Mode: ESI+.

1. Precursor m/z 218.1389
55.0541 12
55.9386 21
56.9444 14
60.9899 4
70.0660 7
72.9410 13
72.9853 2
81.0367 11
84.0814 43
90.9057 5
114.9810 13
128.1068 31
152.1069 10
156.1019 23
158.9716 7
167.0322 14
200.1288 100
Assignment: Ion formula C10H20NO4+; adduct and structure open. (p = 1.00). Retention 40.4 min.
Annotated peaks: 55.0541 = C4H7+; 70.0660 = C4H8N+; 84.0814 = C5H10N+; 128.1068 = C7H14NO+ (C3H6O3 lost); 152.1069 = C9H14NO+ (CH6O3 lost); 156.1019 = C8H14NO2+ (C2H6O2 lost); 200.1288 = C10H18NO3+ (H2O lost)

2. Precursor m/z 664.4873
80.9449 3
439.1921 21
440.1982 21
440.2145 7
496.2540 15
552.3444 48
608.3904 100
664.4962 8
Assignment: No annotation. Retention 39.0 min.

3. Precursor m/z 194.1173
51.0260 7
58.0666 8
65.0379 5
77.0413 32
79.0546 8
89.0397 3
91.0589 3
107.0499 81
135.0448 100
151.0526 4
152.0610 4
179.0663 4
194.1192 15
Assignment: Ion formula C11H16NO2+; adduct and structure open. (p = 1.00). Retention 40.0 min.
Annotated peaks: 65.0379 = C5H5+; 79.0546 = C6H7+; 107.0499 = C7H7O+ (C4H9NO lost); 135.0448 = C8H7O2+ (C3H9N lost); 194.1192 = C11H16NO2+ (precursor)

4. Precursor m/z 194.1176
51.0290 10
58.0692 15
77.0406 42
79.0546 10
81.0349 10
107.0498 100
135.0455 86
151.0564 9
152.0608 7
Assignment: Ion formula C11H16NO2+; adduct and structure open. (p = 1.00). Retention 40.0 min.
Annotated peaks: 79.0546 = C6H7+; 107.0498 = C7H7O+ (C4H9NO lost); 135.0455 = C8H7O2+ (C3H9N lost)

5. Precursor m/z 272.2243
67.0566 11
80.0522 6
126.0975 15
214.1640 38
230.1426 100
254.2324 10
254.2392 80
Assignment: No annotation. Retention 38.0 min.

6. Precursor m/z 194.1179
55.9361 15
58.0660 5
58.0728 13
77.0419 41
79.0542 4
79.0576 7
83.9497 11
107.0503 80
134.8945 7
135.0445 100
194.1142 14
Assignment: Ion formula C11H16NO2+; adduct and structure open. (p = 1.00). Retention 40.4 min.
Annotated peaks: 58.0660 = C3H8N+; 107.0503 = C7H7O+ (C4H9NO lost); 135.0445 = C8H7O2+ (C3H9N lost)

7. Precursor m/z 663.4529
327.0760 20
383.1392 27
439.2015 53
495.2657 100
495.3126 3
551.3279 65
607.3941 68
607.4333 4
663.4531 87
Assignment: Putatively Tris(2,4-di-tert-butylphenyl)phosphate (C42H63O4P, [M+H]+): CC(C)(C)c1ccc(OP(=O)(Oc2ccc(C(C)(C)C)cc2C(C)(C)C)Oc2ccc(C(C)(C)C)cc2C(C)(C)C)c(C(C)(C)C)c1. Compound class: Organic phosphoric acids and derivatives. Retention 37.1 min.
Annotated peaks: 383.1392 = C22H24O4P+; 439.2015 = C26H32O4P+; 495.2657 = C30H40O4P+; 551.3279 = C34H48O4P+; 607.3941 = C38H56O4P+ (C4H8 lost); 663.4531 = C42H64O4P+ (precursor)

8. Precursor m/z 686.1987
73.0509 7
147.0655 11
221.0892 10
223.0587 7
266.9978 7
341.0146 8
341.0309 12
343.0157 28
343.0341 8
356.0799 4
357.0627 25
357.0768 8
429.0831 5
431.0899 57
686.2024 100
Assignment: Unassigned. Retention 40.4 min.

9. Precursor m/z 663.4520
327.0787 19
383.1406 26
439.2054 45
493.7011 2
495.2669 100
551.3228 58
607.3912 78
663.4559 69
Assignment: Neutral formula C42H63O4P ([M+H]+); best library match Tris(2,4-di-tert-butylphenyl)phosphate, SMILES c1(OP(=O)(Oc2ccc(C(C)(C)C)cc2C(C)(C)C)Oc2ccc(C(C)(C)C)cc2C(C)(C)C)ccc(C(C)(C)C)cc1C(C)(C)C. Retention 37.0 min.
Annotated peaks: 383.1406 = C22H24O4P+; 439.2054 = C26H32O4P+; 495.2669 = C30H40O4P+; 607.3912 = C38H56O4P+ (C4H8 lost); 663.4559 = C42H64O4P+ (precursor)

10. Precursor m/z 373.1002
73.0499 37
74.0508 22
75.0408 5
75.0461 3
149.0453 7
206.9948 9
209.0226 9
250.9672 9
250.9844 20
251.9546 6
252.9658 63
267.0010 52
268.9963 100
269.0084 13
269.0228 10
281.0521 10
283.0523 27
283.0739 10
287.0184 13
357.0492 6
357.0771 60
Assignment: Unassigned. Retention 40.3 min.

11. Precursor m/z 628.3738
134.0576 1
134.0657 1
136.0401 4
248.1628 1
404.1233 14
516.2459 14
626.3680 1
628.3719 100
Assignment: Putatively Bemotrizinol (C38H49N3O5, [M+H]+): CCCCC(CC)COc1ccc(-c2nc(-c3ccc(OC)cc3)nc(-c3ccc(OCC(CC)CCCC)cc3O)n2)c(O)c1. Retention 37.3 min.
Annotated peaks: 136.0401 = C7H6NO2+; 404.1233 = C22H18N3O5+

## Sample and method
Source given for the study: vinegar
Instrument: Agilent 5977B,  TripleTOF5600
Material: commercial vinegar
Project: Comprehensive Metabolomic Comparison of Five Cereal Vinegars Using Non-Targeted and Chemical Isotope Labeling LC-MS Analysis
Keywords: GC-MS, LC-MS
